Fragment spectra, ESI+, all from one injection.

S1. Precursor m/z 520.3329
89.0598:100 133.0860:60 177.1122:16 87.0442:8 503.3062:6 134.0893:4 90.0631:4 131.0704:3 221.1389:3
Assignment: Neutral losses: H3N (ammonia) to 503.3062. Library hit: undecaethylene glycol; C22H46O12; [M+NH4]+; OCCOCCOCCOCCOCCOCCOCCOCCOCCOCCOCCO. (Organic oxygen compounds / Organooxygen compounds). RT 142 s.

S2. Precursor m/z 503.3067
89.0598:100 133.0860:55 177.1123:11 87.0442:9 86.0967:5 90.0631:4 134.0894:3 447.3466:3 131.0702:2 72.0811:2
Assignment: Fragment formulas: 133.0860 C6H13O3+, 89.0598 C4H9O2+. [M+H]+ of undecaethylene glycol (C22H46O12); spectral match. OCCOCCOCCOCCOCCOCCOCCOCCOCCOCCOCCO. Belongs to Organic oxygen compounds / Organooxygen compounds. RT 143 s.

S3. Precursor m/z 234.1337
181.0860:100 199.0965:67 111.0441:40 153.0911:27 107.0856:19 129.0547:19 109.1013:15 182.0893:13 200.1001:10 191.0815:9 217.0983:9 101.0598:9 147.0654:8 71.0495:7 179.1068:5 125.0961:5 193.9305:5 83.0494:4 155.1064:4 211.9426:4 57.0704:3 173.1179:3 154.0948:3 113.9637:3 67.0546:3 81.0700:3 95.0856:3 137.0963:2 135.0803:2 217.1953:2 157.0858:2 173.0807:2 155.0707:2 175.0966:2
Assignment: Assigned ions: 199.0965 C10H15O4+, 181.0860 C10H13O3+, 153.0911 C9H13O2+, 129.0547 C6H9O3+, 111.0441 C6H7O2+, 107.0856 C8H11+. Likely formula C10H16O5 ([M+NH4]+, ion C10H20NO5+). RT 143 s.

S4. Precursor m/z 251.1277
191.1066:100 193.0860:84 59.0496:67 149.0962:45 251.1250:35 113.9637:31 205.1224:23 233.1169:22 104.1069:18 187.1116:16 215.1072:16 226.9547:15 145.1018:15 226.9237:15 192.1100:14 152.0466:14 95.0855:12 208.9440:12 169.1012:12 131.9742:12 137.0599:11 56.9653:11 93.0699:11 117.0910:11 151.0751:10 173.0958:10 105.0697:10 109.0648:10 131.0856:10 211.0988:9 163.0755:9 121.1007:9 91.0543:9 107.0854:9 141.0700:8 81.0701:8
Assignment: Fragment formulas: 233.1169 C14H17O3+, 205.1224 C13H17O2+, 193.0860 C11H13O3+, 191.1066 C12H15O2+, 149.0962 C10H13O+, 59.0496 C3H7O+. The ion is C14H19O4+. RT 147 s.

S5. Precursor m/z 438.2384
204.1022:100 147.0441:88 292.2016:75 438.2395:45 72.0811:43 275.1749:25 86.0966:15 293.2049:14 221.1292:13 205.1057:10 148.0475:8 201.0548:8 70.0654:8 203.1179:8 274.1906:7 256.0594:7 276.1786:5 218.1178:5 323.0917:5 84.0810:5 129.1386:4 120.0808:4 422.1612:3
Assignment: Marker ions: 147.0441 coumaroyl acylium. C25H31N3O4, [M+H]+: Dicoumaroyl Spermidine or an isomer (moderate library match). O=C(C=Cc1ccc(O)cc1)NCCCCNCCCNC(=O)C=Cc1ccc(O)cc1. (Benzenoids / Benzene and substituted derivatives). RT 147 s.

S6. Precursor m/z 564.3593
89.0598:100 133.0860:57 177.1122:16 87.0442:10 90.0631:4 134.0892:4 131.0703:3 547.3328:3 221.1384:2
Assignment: Level 2: dodecaethylene glycol | C24H50O13 | [M+NH4]+ | OCCOCCOCCOCCOCCOCCOCCOCCOCCOCCOCCOCCO. Compound class: Organic oxygen compounds / Organooxygen compounds. RT 147 s.

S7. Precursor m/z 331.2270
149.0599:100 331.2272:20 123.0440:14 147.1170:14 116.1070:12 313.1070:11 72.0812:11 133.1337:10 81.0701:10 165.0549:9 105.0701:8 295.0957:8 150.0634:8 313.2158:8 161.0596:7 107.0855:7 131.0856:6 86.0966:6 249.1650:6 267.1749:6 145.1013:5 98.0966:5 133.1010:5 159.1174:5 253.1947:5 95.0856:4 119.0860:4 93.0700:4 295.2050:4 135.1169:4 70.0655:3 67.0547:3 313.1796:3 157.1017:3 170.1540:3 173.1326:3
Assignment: Peaks explained: 149.0599 C9H9O2+, 147.1170 C11H15+, 123.0440 C7H7O2+, 81.0701 C6H9+. The ion is C21H31O3+. RT 149 s.
Ranked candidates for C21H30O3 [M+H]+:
- Bezisterim, C#CC1(O)CCC2C3C(O)C=C4CC(O)CCC4(C)C3CCC21C: 35%
- 16,17-Epoxypregnenolone, CC(=O)C12OC1CC1C3CC=C4CC(O)CCC4(C)C3CCC12C: 6%
- Dehydroepiandrosterone acetate, CC(=O)OC1CCC2(C)C(=CCC3C4CCC(=O)C4(C)CCC32)C1: 5%
- not listed: 54%

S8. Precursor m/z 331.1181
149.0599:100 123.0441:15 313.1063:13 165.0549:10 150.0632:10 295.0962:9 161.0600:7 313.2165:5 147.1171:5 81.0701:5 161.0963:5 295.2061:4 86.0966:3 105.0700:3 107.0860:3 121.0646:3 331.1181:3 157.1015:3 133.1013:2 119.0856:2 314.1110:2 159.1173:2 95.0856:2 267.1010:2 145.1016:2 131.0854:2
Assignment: Peaks explained: 313.1063 C18H17O5+, 165.0549 C9H9O3+, 149.0599 C9H9O2+, 123.0441 C7H7O2+. Likely formula C18H18O6 ([M+H]+, ion C18H19O6+). Likely class: Furanoid lignans. RT 150 s.
Ranked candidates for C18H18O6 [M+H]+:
- 3,4-bis[(3,4-dihydroxyphenyl)methyl]oxolan-2-one, O=C1OCC(Cc2ccc(O)c(O)c2)C1Cc1ccc(O)c(O)c1: 13%
- O=C1OCC(Cc2cc(O)cc(O)c2)C1Cc1cc(O)cc(O)c1 (in silico): 6%
- not listed: 81%

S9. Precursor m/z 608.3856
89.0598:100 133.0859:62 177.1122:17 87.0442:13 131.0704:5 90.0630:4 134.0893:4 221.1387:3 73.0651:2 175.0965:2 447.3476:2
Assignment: Peaks explained: 177.1122 C8H17O4+, 133.0859 C6H13O3+, 89.0598 C4H9O2+, 87.0442 C4H7O2+. [M+NH4]+ of C26H54O14. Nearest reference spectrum HO-PEG13-OH, OCCOCCOCCOCCOCCOCCOCCOCCOCCOCCOCCOCCOCCO; the fit is partial, so an isomer is as likely. RT 152 s.

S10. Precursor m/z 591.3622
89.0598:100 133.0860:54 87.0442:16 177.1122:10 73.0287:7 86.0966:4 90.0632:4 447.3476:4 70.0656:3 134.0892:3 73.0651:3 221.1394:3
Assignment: Peaks explained: 133.0860 C6H13O3+, 89.0598 C4H9O2+, 87.0442 C4H7O2+. Neutral formula C26H54O14 ([M+H]+); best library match HO-PEG13-OH, SMILES OCCOCCOCCOCCOCCOCCOCCOCCOCCOCCOCCOCCOCCO. RT 153 s.

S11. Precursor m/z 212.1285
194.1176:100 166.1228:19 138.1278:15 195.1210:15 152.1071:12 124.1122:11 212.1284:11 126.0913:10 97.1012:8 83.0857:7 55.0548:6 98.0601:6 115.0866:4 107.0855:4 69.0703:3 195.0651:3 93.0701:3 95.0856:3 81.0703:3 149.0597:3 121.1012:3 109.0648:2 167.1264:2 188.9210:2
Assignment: Main product ions: 194.1176 C11H16NO2+, 166.1228 C10H16NO+. Likely formula C11H17NO3 ([M+H]+, ion C11H18NO3+). RT 153 s.

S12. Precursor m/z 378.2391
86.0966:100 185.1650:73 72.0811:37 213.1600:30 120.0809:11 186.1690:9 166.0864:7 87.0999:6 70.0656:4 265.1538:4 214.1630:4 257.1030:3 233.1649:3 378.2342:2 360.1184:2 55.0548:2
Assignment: Assigned ions: 185.1650 C10H21N2O+, 86.0966 C5H12N+, 72.0811 C4H10N+. Likely formula C20H31N3O4 ([M+H]+, ion C20H32N3O4+). Likely class: Polypeptides. RT 154 s.
Ranked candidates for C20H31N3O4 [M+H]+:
- Ile-Val-Phe, CCC(C)C(N)C(=O)NC(C(=O)NC(Cc1ccccc1)C(=O)O)C(C)C: 44%
- Leu-Val-Phe, CC(C)CC(N)C(=O)NC(C(=O)NC(Cc1ccccc1)C(=O)O)C(C)C: 4%
- Val-Ile-Phe, CCC(C)C(NC(=O)C(N)C(C)C)C(=O)NC(Cc1ccccc1)C(=O)O: 3%
- not listed: 49%

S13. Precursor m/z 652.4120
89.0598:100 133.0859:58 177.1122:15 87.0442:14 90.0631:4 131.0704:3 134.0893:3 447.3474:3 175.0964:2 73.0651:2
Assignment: Level 3: C28H58O15 | [M+NH4]+ | HO-PEG14-OH or isomer | C(COCCOCCOCCOCCOCCOCCO)OCCOCCOCCOCCOCCOCCOCCO. RT 156 s.

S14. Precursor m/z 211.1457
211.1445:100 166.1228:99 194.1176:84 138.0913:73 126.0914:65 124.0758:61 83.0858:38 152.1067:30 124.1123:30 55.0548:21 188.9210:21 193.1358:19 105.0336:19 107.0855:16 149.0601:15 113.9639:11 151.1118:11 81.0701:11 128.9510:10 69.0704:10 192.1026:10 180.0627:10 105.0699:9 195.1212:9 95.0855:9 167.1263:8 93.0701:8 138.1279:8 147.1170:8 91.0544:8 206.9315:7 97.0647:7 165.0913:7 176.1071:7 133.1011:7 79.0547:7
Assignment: The ion is C11H19N2O2+. RT 161 s.

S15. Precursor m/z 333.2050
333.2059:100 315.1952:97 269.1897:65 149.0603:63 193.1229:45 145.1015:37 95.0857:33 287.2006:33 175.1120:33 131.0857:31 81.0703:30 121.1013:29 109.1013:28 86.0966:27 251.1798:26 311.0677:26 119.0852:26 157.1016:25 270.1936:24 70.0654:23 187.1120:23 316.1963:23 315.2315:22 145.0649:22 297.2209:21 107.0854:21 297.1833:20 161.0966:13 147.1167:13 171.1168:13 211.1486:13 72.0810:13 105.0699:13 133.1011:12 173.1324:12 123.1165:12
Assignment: Fragments: 315.1952 C20H27O3+, 269.1897 C19H25O+, 193.1229 C12H17O2+, 149.0603 C9H9O2+. Formula only (level 4): ion C20H29O4+; adduct uncertain. RT 162 s.

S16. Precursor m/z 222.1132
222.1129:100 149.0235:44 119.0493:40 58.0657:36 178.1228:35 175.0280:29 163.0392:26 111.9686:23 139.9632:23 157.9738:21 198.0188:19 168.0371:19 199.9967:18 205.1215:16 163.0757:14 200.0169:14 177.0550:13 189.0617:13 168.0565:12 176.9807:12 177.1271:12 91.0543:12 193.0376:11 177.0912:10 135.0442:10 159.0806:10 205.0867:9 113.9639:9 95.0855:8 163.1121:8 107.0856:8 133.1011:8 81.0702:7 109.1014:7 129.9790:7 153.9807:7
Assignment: Fragment formulas: 178.1228 C11H16NO+, 163.0757 C10H11O2+, 163.0392 C9H7O3+, 149.0235 C8H5O3+, 119.0493 C8H7O+, 58.0657 C3H8N+. The ion is C12H16NO3+. RT 163 s.

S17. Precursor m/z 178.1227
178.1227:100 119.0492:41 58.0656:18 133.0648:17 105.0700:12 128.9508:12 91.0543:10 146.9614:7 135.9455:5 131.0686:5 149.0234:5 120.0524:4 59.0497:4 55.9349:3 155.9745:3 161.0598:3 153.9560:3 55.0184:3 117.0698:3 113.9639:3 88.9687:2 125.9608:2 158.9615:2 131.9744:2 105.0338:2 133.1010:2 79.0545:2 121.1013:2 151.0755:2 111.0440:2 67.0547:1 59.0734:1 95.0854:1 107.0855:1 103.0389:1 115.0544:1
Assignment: Peaks explained: 119.0492 C8H7O+, 58.0656 C3H8N+. Likely formula C11H15NO ([M+H]+, ion C11H16NO+). RT 165 s.
Ranked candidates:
- Metamfepramone, CC(C(=O)c1ccccc1)N(C)C as [M+H]+: 13%
- [(E)-2-(4-hydroxyphenyl)ethenyl]-trimethylazanium, C[N+](C)(C)C=Cc1ccc(O)cc1 as [M]+: 6%
- (2-ethyl-2,3-dihydro-1-benzofuran-3-yl)methanamine, CCC1Oc2ccccc2C1CN as [M+H]+: 3%
- not listed: 78%

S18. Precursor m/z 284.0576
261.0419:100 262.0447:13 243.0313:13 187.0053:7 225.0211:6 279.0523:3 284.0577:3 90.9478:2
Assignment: No confident match or formula. RT 165 s.

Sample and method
Organism or sample type: Rattus norvegicus
Acquired on: Q Exactive
Study design: Fecal metabolomics of male Sprague Dawley rats fed a control diet or a prebiotic diet (galactooligosaccharides and polydextrose) over several weeks. Samples were collected at two research sites, alongside environmental and blank controls.
Material: feces
Data set: ONR RatStudy
Keywords: Sleep Deprivation
Accession: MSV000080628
